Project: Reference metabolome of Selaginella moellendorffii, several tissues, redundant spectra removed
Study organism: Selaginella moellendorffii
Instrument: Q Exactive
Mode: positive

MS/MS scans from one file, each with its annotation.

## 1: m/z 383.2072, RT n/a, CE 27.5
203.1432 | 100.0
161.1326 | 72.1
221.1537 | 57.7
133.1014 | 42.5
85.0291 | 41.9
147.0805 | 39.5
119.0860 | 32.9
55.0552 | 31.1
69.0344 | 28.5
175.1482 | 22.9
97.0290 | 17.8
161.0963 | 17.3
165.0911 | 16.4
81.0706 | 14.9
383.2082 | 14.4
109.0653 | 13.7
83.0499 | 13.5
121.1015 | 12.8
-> Likely formula C20H30O7 ([M+H]+, ion C20H31O7+). Estimated probability 0.93.
Possible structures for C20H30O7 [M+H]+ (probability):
  CC1(C)CC2C3=CC(=O)CC3(C)C(OC3OC(CO)C(O)C(O)C3O)C2C1 (26%)
  C=C(C)C1C=C2C(=CC(OC3OC(CO)C(O)C(O)C3O)C(O)C2C)CC1 (14%)
  not listed (60%)
Peak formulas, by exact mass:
  m/z 55.0552 C4H7+
  m/z 69.0344 C4H5O+
  m/z 81.0706 C6H9+
  m/z 83.0499 C5H7O+
  m/z 85.0291 C4H5O2+
  m/z 97.0290 C5H5O2+
  m/z 109.0653 C7H9O+
  m/z 119.0860 C9H11+
  m/z 121.1015 C9H13+
  m/z 133.1014 C10H13+
  m/z 147.0805 C10H11O+
  m/z 161.0963 C11H13O+
  m/z 161.1326 C12H17+
  m/z 165.0911 C10H13O2+
  m/z 175.1482 C13H19+
  m/z 203.1432 C14H19O+
  m/z 221.1537 C14H21O2+
  m/z 383.2082 C20H31O7+ precursor

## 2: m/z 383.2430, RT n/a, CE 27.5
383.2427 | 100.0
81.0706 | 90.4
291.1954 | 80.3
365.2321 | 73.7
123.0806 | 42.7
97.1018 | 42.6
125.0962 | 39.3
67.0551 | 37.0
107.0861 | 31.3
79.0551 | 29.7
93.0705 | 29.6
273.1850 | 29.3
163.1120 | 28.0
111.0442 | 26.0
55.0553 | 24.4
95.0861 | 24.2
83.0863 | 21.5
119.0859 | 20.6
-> The ion is C21H35O6+. Estimated probability 1.00.
Peak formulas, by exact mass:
  m/z 55.0553 C4H7+
  m/z 67.0551 C5H7+
  m/z 79.0551 C6H7+
  m/z 81.0706 C6H9+
  m/z 83.0863 C6H11+
  m/z 93.0705 C7H9+
  m/z 95.0861 C7H11+
  m/z 97.1018 C7H13+
  m/z 107.0861 C8H11+
  m/z 111.0442 C6H7O2+
  m/z 119.0859 C9H11+
  m/z 123.0806 C8H11O+
  m/z 125.0962 C8H13O+
  m/z 163.1120 C11H15O+
  m/z 273.1850 C18H25O2+
  m/z 291.1954 C18H27O3+ (C3H8O3 lost)
  m/z 365.2321 C21H33O5+ (H2O lost)
  m/z 383.2427 C21H35O6+ precursor

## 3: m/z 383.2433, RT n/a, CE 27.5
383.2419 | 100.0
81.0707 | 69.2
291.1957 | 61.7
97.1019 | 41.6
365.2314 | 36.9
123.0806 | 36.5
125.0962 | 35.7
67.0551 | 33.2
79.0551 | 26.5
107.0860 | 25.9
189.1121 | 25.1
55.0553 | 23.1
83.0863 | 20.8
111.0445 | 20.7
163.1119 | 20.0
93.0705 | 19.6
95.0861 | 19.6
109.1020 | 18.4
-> The ion is C21H35O6+. Estimated probability 1.00.
Peak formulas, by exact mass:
  m/z 55.0553 C4H7+
  m/z 67.0551 C5H7+
  m/z 79.0551 C6H7+
  m/z 81.0707 C6H9+
  m/z 83.0863 C6H11+
  m/z 93.0705 C7H9+
  m/z 95.0861 C7H11+
  m/z 97.1019 C7H13+
  m/z 107.0860 C8H11+
  m/z 109.1020 C8H13+
  m/z 111.0445 C6H7O2+
  m/z 123.0806 C8H11O+
  m/z 125.0962 C8H13O+
  m/z 163.1119 C11H15O+
  m/z 189.1121 C9H17O4+
  m/z 291.1957 C18H27O3+ (C3H8O3 lost)
  m/z 383.2419 C21H35O6+ precursor

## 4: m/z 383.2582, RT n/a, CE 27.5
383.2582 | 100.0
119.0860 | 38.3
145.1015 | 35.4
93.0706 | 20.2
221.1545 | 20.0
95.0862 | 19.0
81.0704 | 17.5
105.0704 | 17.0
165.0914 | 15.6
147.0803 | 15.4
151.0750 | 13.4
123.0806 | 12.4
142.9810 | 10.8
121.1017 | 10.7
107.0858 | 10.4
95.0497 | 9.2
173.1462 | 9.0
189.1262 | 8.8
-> The ion is C25H35O3+. Likely class: Prenol lipids. Estimated probability 0.98.
Peak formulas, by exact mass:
  m/z 81.0704 C6H9+
  m/z 93.0706 C7H9+
  m/z 95.0497 C6H7O+
  m/z 95.0862 C7H11+
  m/z 105.0704 C8H9+
  m/z 107.0858 C8H11+
  m/z 119.0860 C9H11+
  m/z 121.1017 C9H13+
  m/z 123.0806 C8H11O+
  m/z 145.1015 C11H13+
  m/z 147.0803 C10H11O+
  m/z 151.0750 C9H11O2+
  m/z 165.0914 C10H13O2+
  m/z 221.1545 C14H21O2+
  m/z 383.2582 C25H35O3+ precursor

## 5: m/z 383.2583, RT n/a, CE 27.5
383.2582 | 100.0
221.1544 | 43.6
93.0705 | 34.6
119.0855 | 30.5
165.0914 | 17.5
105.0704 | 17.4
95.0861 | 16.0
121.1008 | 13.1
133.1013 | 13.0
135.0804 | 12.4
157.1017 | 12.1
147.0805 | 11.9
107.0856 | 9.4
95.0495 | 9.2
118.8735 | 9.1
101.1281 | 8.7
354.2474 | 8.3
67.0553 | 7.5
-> The ion is C25H35O3+. Likely class: Prenol lipids. Estimated probability 0.99.
Peak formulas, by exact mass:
  m/z 67.0553 C5H7+
  m/z 93.0705 C7H9+
  m/z 95.0495 C6H7O+
  m/z 95.0861 C7H11+
  m/z 105.0704 C8H9+
  m/z 107.0856 C8H11+
  m/z 119.0855 C9H11+
  m/z 121.1008 C9H13+
  m/z 133.1013 C10H13+
  m/z 135.0804 C9H11O+
  m/z 147.0805 C10H11O+
  m/z 157.1017 C12H13+
  m/z 165.0914 C10H13O2+
  m/z 221.1544 C14H21O2+
  m/z 383.2582 C25H35O3+ precursor

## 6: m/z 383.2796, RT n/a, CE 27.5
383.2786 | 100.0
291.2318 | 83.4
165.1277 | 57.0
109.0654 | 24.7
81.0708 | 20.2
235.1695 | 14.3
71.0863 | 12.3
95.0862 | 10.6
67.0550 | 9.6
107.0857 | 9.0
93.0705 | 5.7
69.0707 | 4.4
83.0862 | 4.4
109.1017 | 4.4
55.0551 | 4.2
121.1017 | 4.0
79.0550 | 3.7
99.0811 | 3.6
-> Likely formula C22H38O5 ([M+H]+, ion C22H39O5+). Likely class: Fatty Acyls. Estimated probability 0.94.
Peak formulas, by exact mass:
  m/z 55.0551 C4H7+
  m/z 67.0550 C5H7+
  m/z 69.0707 C5H9+
  m/z 71.0863 C5H11+
  m/z 79.0550 C6H7+
  m/z 81.0708 C6H9+
  m/z 83.0862 C6H11+
  m/z 93.0705 C7H9+
  m/z 95.0862 C7H11+
  m/z 99.0811 C6H11O+
  m/z 107.0857 C8H11+
  m/z 109.0654 C7H9O+
  m/z 109.1017 C8H13+
  m/z 121.1017 C9H13+
  m/z 165.1277 C11H17O+
  m/z 235.1695 C15H23O2+
  m/z 291.2318 C19H31O2+ (C3H8O3 lost)
  m/z 383.2786 C22H39O5+ precursor

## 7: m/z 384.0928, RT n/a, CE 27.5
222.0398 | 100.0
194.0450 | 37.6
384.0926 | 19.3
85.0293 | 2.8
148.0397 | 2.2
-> The ion is C16H18NO10+. Estimated probability 1.00.
Peak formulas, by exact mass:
  m/z 194.0450 C9H8NO4+
  m/z 222.0398 C10H8NO5+
  m/z 384.0926 C16H18NO10+ precursor

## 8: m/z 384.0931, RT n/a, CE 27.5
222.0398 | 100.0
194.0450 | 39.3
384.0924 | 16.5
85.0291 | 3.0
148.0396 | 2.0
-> The ion is C16H18NO10+. Estimated probability 1.00.
Peak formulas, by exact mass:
  m/z 194.0450 C9H8NO4+
  m/z 222.0398 C10H8NO5+
  m/z 384.0924 C16H18NO10+ precursor

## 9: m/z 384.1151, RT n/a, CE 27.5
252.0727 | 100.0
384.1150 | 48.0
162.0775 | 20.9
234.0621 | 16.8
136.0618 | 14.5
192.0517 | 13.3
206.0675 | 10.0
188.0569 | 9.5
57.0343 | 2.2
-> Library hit: S-N6-succinyladenosine; C14H17N5O8; [M+H]+; O=C(O)CC(Nc1ncnc2c1ncn2C1OC(CO)C(O)C1O)C(=O)O. (Purine nucleosides).
Peak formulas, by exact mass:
  m/z 57.0343 C3H5O+
  m/z 136.0618 C5H6N5+ protonated adenine
  m/z 162.0775 C7H8N5+
  m/z 188.0569 C8H6N5O+
  m/z 192.0517 C7H6N5O2+
  m/z 206.0675 C8H8N5O2+
  m/z 252.0727 C9H10N5O4+ (piece *n1cnc2c(NC(CC(=O)O)C(=O)O)ncnc21)
  m/z 384.1150 C14H18N5O8+ precursor

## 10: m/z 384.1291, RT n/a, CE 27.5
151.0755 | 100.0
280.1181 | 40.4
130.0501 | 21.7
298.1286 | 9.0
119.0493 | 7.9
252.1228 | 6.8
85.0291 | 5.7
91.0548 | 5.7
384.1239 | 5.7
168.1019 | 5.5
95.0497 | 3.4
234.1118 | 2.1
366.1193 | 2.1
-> Likely formula C17H21NO9 ([M+H]+, ion C17H22NO9+). Estimated probability 0.97.
Peak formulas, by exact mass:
  m/z 85.0291 C4H5O2+
  m/z 91.0548 C7H7+
  m/z 119.0493 C8H7O+
  m/z 130.0501 C5H8NO3+
  m/z 151.0755 C9H11O2+
  m/z 168.1019 C9H14NO2+
  m/z 252.1228 C13H18NO4+
  m/z 280.1181 C14H18NO5+
  m/z 298.1286 C14H20NO6+ (C3H2O3 lost)

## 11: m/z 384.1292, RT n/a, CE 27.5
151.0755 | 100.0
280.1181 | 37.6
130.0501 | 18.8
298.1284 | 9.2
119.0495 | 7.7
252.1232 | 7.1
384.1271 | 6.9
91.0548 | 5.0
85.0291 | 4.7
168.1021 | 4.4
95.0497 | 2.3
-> Likely formula C17H21NO9 ([M+H]+, ion C17H22NO9+). Estimated probability 0.97.
Peak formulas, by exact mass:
  m/z 85.0291 C4H5O2+
  m/z 91.0548 C7H7+
  m/z 119.0495 C8H7O+
  m/z 130.0501 C5H8NO3+
  m/z 151.0755 C9H11O2+
  m/z 168.1021 C9H14NO2+
  m/z 252.1232 C13H18NO4+
  m/z 280.1181 C14H18NO5+
  m/z 298.1284 C14H20NO6+ (C3H2O3 lost)
  m/z 384.1271 C17H22NO9+ precursor

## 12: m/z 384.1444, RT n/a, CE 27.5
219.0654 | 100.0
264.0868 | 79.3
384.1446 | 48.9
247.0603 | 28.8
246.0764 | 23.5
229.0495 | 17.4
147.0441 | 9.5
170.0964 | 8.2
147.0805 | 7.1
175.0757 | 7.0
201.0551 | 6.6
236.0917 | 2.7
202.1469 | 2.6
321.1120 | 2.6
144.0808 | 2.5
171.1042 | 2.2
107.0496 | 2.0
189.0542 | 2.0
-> Best ion formula, uncertain: C21H22NO6+. Estimated probability 0.81.
Peak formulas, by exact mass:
  m/z 147.0441 C9H7O2+
  m/z 147.0805 C10H11O+
  m/z 170.0964 C12H12N+
  m/z 175.0757 C11H11O2+
  m/z 201.0551 C12H9O3+
  m/z 219.0654 C12H11O4+
  m/z 229.0495 C13H9O4+
  m/z 246.0764 C13H12NO4+
  m/z 247.0603 C13H11O5+
  m/z 264.0868 C13H14NO5+
  m/z 384.1446 C21H22NO6+ precursor

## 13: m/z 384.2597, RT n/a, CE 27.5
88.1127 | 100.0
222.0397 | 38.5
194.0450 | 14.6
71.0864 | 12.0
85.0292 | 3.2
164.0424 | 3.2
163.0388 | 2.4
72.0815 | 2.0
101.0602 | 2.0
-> Not annotated.

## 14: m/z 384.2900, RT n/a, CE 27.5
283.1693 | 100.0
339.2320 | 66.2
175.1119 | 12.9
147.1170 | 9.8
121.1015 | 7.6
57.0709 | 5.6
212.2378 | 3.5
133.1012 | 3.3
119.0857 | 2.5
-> The ion is C25H38NO2+. Likely class: Benzene and substituted derivatives. Estimated probability 0.97.
Peak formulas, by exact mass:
  m/z 57.0709 C4H9+
  m/z 121.1015 C9H13+
  m/z 147.1170 C11H15+
  m/z 175.1119 C12H15O+
  m/z 283.1693 C19H23O2+
  m/z 339.2320 C23H31O2+ (C2H7N lost)

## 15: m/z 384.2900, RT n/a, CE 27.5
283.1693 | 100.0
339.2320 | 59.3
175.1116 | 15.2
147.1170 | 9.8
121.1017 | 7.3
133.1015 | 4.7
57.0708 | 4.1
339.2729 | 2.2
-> The ion is C25H38NO2+. Likely class: Benzene and substituted derivatives. Estimated probability 0.97.
Peak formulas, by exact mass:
  m/z 57.0708 C4H9+
  m/z 121.1017 C9H13+
  m/z 133.1015 C10H13+
  m/z 147.1170 C11H15+
  m/z 175.1116 C12H15O+
  m/z 283.1693 C19H23O2+
  m/z 339.2320 C23H31O2+ (C2H7N lost)

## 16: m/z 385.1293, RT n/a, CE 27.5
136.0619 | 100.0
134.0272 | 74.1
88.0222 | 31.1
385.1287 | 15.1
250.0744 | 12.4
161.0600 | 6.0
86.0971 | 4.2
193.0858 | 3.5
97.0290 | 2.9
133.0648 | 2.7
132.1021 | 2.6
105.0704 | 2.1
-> [M+H]+ of S-adenosylhomocysteine (C14H20N6O5S); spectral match. Nc1ncnc2c1ncn2C1OC(CSCCC(N)C(=O)O)C(O)C1O. Belongs to Nucleosides, nucleotides, and analogues / 5-deoxyribonucleosides.
Peak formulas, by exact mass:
  m/z 88.0222 C3H6NS+
  m/z 97.0290 C5H5O2+
  m/z 134.0272 C4H8NO2S+ (piece *SCCC(N)C(=O)O)
  m/z 136.0619 C5H6N5+ protonated adenine
  m/z 250.0744 C9H16NO5S+ (piece *C1OC(CSCCC(N)C(=O)O)C(O)C1O)
  m/z 385.1287 C14H21N6O5S+ precursor

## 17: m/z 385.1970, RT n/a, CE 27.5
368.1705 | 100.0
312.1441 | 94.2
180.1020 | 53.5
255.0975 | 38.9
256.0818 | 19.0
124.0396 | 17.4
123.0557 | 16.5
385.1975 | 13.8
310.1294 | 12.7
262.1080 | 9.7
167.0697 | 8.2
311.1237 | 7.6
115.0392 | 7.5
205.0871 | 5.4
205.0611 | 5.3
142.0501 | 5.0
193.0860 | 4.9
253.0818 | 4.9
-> The ion is C18H29N2O7+. Estimated probability 0.90.
Peak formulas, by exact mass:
  m/z 115.0392 C5H7O3+
  m/z 123.0557 C6H7N2O+
  m/z 124.0396 C6H6NO2+
  m/z 142.0501 C6H8NO3+
  m/z 167.0697 C9H11O3+
  m/z 180.1020 C10H14NO2+
  m/z 193.0860 C11H13O3+
  m/z 205.0611 C10H9N2O3+
  m/z 205.0871 C12H13O3+
  m/z 253.0818 C11H13N2O5+
  m/z 255.0975 C11H15N2O5+
  m/z 256.0818 C11H14NO6+
  m/z 310.1294 C15H20NO6+ (C3H9NO lost)
  m/z 311.1237 C14H19N2O6+ (C4H10O lost)
  m/z 312.1441 C15H22NO6+ (C3H7NO lost)
  m/z 368.1705 C18H26NO7+ (NH3 lost)
  m/z 385.1975 C18H29N2O7+ precursor

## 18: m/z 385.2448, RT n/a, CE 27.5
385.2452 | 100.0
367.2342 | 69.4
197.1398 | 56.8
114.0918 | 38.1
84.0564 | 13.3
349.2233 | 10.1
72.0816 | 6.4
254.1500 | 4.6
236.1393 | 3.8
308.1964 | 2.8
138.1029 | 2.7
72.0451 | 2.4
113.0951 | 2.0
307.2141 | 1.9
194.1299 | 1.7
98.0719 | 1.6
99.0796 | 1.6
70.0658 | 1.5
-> Likely formula C18H32N4O5 ([M+H]+, ion C18H33N4O5+). Estimated probability 0.82.
Peak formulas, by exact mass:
  m/z 72.0816 C4H10N+
  m/z 84.0564 C3H6N3+
  m/z 114.0918 C6H12NO+
  m/z 197.1398 C9H17N4O+
  m/z 236.1393 C12H18N3O2+
  m/z 254.1500 C12H20N3O3+
  m/z 308.1964 C16H26N3O3+ (C2H7NO2 lost)
  m/z 349.2233 C18H29N4O3+ (2 H2O lost)
  m/z 367.2342 C18H31N4O4+ (H2O lost)
  m/z 385.2452 C18H33N4O5+ precursor

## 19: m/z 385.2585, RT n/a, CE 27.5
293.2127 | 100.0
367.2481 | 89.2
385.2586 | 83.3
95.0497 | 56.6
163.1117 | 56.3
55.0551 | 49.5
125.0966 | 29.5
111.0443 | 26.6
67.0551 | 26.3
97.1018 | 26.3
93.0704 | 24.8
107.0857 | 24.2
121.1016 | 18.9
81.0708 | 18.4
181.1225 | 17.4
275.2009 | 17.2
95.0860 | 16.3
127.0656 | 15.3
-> The ion is C21H37O6+. Estimated probability 0.94.
Peak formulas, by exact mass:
  m/z 55.0551 C4H7+
  m/z 67.0551 C5H7+
  m/z 81.0708 C6H9+
  m/z 93.0704 C7H9+
  m/z 95.0497 C6H7O+
  m/z 95.0860 C7H11+
  m/z 97.1018 C7H13+
  m/z 107.0857 C8H11+
  m/z 111.0443 C6H7O2+
  m/z 121.1016 C9H13+
  m/z 125.0966 C8H13O+
  m/z 163.1117 C11H15O+
  m/z 181.1225 C11H17O2+
  m/z 275.2009 C18H27O2+
  m/z 293.2127 C18H29O3+ (C3H8O3 lost)
  m/z 367.2481 C21H35O5+ (H2O lost)
  m/z 385.2586 C21H37O6+ precursor

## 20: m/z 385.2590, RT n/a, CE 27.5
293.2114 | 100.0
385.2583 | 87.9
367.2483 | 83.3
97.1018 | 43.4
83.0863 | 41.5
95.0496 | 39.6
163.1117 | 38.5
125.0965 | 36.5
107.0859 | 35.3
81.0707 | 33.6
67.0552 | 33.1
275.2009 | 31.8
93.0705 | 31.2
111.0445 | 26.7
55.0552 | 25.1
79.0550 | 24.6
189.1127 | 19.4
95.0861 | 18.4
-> The ion is C21H37O6+. Estimated probability 1.00.
Peak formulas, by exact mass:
  m/z 55.0552 C4H7+
  m/z 67.0552 C5H7+
  m/z 79.0550 C6H7+
  m/z 81.0707 C6H9+
  m/z 83.0863 C6H11+
  m/z 93.0705 C7H9+
  m/z 95.0496 C6H7O+
  m/z 95.0861 C7H11+
  m/z 97.1018 C7H13+
  m/z 107.0859 C8H11+
  m/z 111.0445 C6H7O2+
  m/z 125.0965 C8H13O+
  m/z 163.1117 C11H15O+
  m/z 189.1127 C9H17O4+
  m/z 275.2009 C18H27O2+
  m/z 293.2114 C18H29O3+ (C3H8O3 lost)
  m/z 367.2483 C21H35O5+ (H2O lost)
  m/z 385.2583 C21H37O6+ precursor

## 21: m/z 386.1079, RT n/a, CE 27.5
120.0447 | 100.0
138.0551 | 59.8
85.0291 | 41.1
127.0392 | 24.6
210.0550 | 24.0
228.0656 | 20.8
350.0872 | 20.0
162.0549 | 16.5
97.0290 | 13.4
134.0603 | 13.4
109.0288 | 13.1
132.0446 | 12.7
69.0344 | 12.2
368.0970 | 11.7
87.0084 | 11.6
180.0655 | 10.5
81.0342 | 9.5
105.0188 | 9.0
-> The ion is C16H20NO10+. Likely class: Benzene and substituted derivatives. Estimated probability 0.99.
Peak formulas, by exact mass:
  m/z 69.0344 C4H5O+
  m/z 81.0342 C5H5O+
  m/z 85.0291 C4H5O2+
  m/z 87.0084 C3H3O3+
  m/z 97.0290 C5H5O2+
  m/z 105.0188 C3H5O4+
  m/z 109.0288 C6H5O2+
  m/z 120.0447 C7H6NO+
  m/z 127.0392 C6H7O3+
  m/z 132.0446 C8H6NO+
  m/z 134.0603 C8H8NO+
  m/z 138.0551 C7H8NO2+
  m/z 162.0549 C9H8NO2+
  m/z 180.0655 C9H10NO3+
  m/z 210.0550 C13H8NO2+
  m/z 228.0656 C13H10NO3+
  m/z 350.0872 C16H16NO8+ (2 H2O lost)
  m/z 368.0970 C16H18NO9+ (H2O lost)

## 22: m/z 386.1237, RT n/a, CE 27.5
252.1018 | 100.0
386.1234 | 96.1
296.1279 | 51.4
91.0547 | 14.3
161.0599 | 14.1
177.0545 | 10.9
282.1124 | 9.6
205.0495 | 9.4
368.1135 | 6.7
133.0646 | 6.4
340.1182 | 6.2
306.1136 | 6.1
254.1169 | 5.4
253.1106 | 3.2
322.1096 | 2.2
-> The ion is C20H20NO7+. Estimated probability 0.98.
Peak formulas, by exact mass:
  m/z 91.0547 C7H7+
  m/z 133.0646 C9H9O+
  m/z 161.0599 C10H9O2+
  m/z 177.0545 C10H9O3+
  m/z 205.0495 C11H9O4+
  m/z 252.1018 C16H14NO2+
  m/z 282.1124 C17H16NO3+
  m/z 296.1279 C18H18NO3+ (C2H2O4 lost)
  m/z 306.1136 C19H16NO3+ (CH4O4 lost)
  m/z 340.1182 C19H18NO5+ (CH2O2 lost)
  m/z 368.1135 C20H18NO6+ (H2O lost)
  m/z 386.1234 C20H20NO7+ precursor

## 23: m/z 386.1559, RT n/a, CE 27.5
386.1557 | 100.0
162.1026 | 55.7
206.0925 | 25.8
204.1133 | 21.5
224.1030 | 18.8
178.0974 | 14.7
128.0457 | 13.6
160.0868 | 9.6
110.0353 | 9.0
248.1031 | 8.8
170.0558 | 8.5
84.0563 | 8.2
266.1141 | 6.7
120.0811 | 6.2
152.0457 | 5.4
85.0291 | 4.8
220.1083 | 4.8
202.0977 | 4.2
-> Likely formula C16H23N3O8 ([M+H]+, ion C16H24N3O8+). Estimated probability 0.71.
Peak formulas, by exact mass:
  m/z 84.0563 C3H6N3+
  m/z 85.0291 C4H5O2+
  m/z 110.0353 C4H4N3O+
  m/z 120.0811 C8H10N+
  m/z 128.0457 C4H6N3O2+
  m/z 152.0457 C6H6N3O2+
  m/z 160.0868 C9H10N3+
  m/z 162.1026 C9H12N3+
  m/z 170.0558 C6H8N3O3+
  m/z 178.0974 C9H12N3O+
  m/z 202.0977 C11H12N3O+
  m/z 204.1133 C11H14N3O+
  m/z 206.0925 C10H12N3O2+
  m/z 220.1083 C11H14N3O2+
  m/z 224.1030 C10H14N3O3+
  m/z 248.1031 C12H14N3O3+
  m/z 266.1141 C12H16N3O4+
  m/z 386.1557 C16H24N3O8+ precursor

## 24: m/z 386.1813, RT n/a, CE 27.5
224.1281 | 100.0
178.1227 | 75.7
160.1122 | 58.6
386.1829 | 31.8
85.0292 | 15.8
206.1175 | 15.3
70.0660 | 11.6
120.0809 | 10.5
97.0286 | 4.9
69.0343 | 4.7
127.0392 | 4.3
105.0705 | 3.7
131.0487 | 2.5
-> Likely formula C18H27NO8 ([M+H]+, ion C18H28NO8+). Likely class: Carboxylic acids and derivatives. Estimated probability 0.99.
Possible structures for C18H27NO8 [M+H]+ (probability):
  CC(CNC(Cc1ccccc1)C(=O)O)OC1OC(CO)C(O)C(O)C1O (in silico) (21%)
  not listed (79%)
Peak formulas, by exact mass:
  m/z 69.0343 C4H5O+
  m/z 70.0660 C4H8N+
  m/z 85.0292 C4H5O2+
  m/z 97.0286 C5H5O2+
  m/z 120.0809 C8H10N+
  m/z 127.0392 C6H7O3+
  m/z 160.1122 C11H14N+
  m/z 178.1227 C11H16NO+
  m/z 206.1175 C12H16NO2+
  m/z 224.1281 C12H18NO3+
  m/z 386.1829 C18H28NO8+ precursor

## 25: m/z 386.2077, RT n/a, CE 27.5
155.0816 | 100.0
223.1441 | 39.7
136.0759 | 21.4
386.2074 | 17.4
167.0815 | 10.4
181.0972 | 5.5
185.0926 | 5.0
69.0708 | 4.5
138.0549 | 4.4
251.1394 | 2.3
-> Likely formula C21H27N3O4 ([M+H]+, ion C21H28N3O4+). Estimated probability 0.73.
Peak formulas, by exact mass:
  m/z 69.0708 C5H9+
  m/z 136.0759 C8H10NO+
  m/z 138.0549 C7H8NO2+
  m/z 155.0816 C7H11N2O2+
  m/z 167.0815 C8H11N2O2+
  m/z 181.0972 C9H13N2O2+
  m/z 185.0926 C8H13N2O3+
  m/z 223.1441 C12H19N2O2+
  m/z 386.2074 C21H28N3O4+ precursor

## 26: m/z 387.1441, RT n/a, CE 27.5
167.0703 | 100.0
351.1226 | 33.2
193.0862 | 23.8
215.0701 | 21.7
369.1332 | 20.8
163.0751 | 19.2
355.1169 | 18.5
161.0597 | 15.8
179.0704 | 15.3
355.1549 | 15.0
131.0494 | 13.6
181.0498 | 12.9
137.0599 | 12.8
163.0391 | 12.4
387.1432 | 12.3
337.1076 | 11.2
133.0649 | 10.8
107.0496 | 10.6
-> Likely formula C21H22O7 ([M+H]+, ion C21H23O7+). Estimated probability 0.89.
Peak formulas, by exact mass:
  m/z 107.0496 C7H7O+
  m/z 131.0494 C9H7O+
  m/z 133.0649 C9H9O+
  m/z 137.0599 C8H9O2+
  m/z 161.0597 C10H9O2+
  m/z 163.0391 C9H7O3+
  m/z 163.0751 C10H11O2+
  m/z 167.0703 C9H11O3+
  m/z 179.0704 C10H11O3+
  m/z 181.0498 C9H9O4+
  m/z 193.0862 C11H13O3+
  m/z 215.0701 C13H11O3+
  m/z 337.1076 C20H17O5+ (CH6O2 lost)
  m/z 351.1226 C21H19O5+ (2 H2O lost)
  m/z 369.1332 C21H21O6+ (H2O lost)
  m/z 387.1432 C21H23O7+ precursor

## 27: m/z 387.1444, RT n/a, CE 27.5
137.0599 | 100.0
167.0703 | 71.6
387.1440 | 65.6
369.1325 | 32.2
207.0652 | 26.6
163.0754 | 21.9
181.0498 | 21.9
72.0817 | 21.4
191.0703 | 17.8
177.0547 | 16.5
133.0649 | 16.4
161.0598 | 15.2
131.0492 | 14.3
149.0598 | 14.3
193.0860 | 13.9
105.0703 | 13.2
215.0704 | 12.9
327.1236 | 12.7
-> The ion is C21H23O7+. Estimated probability 0.91.
Peak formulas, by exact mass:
  m/z 105.0703 C8H9+
  m/z 131.0492 C9H7O+
  m/z 133.0649 C9H9O+
  m/z 137.0599 C8H9O2+
  m/z 149.0598 C9H9O2+
  m/z 161.0598 C10H9O2+
  m/z 163.0754 C10H11O2+
  m/z 167.0703 C9H11O3+
  m/z 177.0547 C10H9O3+
  m/z 181.0498 C9H9O4+
  m/z 191.0703 C11H11O3+
  m/z 193.0860 C11H13O3+
  m/z 207.0652 C11H11O4+
  m/z 215.0704 C13H11O3+
  m/z 327.1236 C19H19O5+ (C2H4O2 lost)
  m/z 387.1440 C21H23O7+ precursor

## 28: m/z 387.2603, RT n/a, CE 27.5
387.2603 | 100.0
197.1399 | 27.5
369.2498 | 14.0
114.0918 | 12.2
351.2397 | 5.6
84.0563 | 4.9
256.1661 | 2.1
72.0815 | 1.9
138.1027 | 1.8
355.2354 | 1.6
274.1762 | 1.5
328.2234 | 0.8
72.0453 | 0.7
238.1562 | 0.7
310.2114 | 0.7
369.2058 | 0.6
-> Best ion formula, uncertain: C18H35N4O5+. Likely class: Carboxylic acids and derivatives. Estimated probability 0.86.
Peak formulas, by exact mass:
  m/z 72.0815 C4H10N+
  m/z 84.0563 C3H6N3+
  m/z 114.0918 C6H12NO+
  m/z 138.1027 C7H12N3+
  m/z 197.1399 C9H17N4O+
  m/z 256.1661 C12H22N3O3+
  m/z 274.1762 C12H24N3O4+
  m/z 351.2397 C18H31N4O3+ (2 H2O lost)
  m/z 355.2354 C17H31N4O4+ (CH4O lost)
  m/z 369.2498 C18H33N4O4+ (H2O lost)
  m/z 387.2603 C18H35N4O5+ precursor

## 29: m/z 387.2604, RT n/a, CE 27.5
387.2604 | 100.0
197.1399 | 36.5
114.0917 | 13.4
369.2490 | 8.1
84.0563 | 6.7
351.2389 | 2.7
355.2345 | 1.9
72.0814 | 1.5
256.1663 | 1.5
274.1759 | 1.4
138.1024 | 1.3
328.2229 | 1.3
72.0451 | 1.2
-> Best ion formula, uncertain: C18H35N4O5+. Likely class: Carboxylic acids and derivatives. Estimated probability 0.86.
Peak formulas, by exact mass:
  m/z 72.0814 C4H10N+
  m/z 84.0563 C3H6N3+
  m/z 114.0917 C6H12NO+
  m/z 197.1399 C9H17N4O+
  m/z 256.1663 C12H22N3O3+
  m/z 351.2389 C18H31N4O3+ (2 H2O lost)
  m/z 355.2345 C17H31N4O4+ (CH4O lost)
  m/z 369.2490 C18H33N4O4+ (H2O lost)
  m/z 387.2604 C18H35N4O5+ precursor
